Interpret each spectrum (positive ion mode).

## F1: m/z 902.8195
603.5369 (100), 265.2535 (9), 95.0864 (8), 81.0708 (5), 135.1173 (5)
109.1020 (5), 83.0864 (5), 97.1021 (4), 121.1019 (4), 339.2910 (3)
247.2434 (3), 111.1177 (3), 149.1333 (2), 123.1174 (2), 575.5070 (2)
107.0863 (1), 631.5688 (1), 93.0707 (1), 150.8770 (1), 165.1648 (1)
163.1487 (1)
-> [M+NH4]+ of TG 54:3, C57H104O6 (rule-based lipid annotation). Only the total of carbons and double bonds is known. Retention 1021 s. Energy setting: 25.
Peak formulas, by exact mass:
81.0708: C6H9+
83.0864: C6H11+
95.0864: C7H11+
97.1021: C7H13+
109.1020: C8H13+
135.1173: C10H15+

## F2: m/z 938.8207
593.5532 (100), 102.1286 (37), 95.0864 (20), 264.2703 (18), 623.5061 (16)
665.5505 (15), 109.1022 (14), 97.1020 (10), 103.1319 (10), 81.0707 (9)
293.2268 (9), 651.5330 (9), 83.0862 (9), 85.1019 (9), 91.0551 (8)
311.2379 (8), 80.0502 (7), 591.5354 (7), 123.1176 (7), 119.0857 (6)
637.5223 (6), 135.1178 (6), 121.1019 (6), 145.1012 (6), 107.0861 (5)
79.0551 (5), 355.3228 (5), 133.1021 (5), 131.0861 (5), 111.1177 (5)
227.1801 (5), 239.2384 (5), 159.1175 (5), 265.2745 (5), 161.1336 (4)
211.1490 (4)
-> Ion formula C60H108NO6+; adduct and structure open. Class: Glycerolipids. Retention 1022 s. Energy setting: 25.
Peak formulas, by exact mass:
79.0551: C6H7+
81.0707: C6H9+
83.0862: C6H11+
85.1019: C6H13+
91.0551: C7H7+
95.0864: C7H11+
97.1020: C7H13+
107.0861: C8H11+
109.1022: C8H13+
111.1177: C8H15+
119.0857: C9H11+
123.1176: C9H15+
131.0861: C10H11+
133.1021: C10H13+
135.1178: C10H15+
159.1175: C12H15+
161.1336: C12H17+
211.1490: C16H19+
239.2384: C16H31O+
264.2703: C18H34N+
355.3228: C22H43O3+
593.5532: C38H73O4+
623.5061: C41H67O4+
637.5223: C42H69O4+

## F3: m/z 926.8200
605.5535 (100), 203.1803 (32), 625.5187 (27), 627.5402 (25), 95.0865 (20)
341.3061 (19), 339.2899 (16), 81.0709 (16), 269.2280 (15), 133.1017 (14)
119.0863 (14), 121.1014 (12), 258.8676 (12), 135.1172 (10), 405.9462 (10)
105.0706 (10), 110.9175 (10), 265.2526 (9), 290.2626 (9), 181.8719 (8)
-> Best ion formula, uncertain: C59H108NO6+. Retention 1022 s. Energy setting: 25.
Peak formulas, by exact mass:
81.0709: C6H9+
95.0865: C7H11+
105.0706: C8H9+
119.0863: C9H11+
133.1017: C10H13+
135.1172: C10H15+
203.1803: C15H23+
269.2280: C20H29+
605.5535: C39H73O4+
627.5402: C41H71O4+

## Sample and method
Instrument: Thermo Q Exactive Plus Orbitrap
Study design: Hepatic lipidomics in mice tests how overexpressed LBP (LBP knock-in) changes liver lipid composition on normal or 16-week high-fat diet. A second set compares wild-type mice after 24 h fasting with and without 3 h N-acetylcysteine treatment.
Run type: pooled QC
Method: positive mode, reversed phase C18
Run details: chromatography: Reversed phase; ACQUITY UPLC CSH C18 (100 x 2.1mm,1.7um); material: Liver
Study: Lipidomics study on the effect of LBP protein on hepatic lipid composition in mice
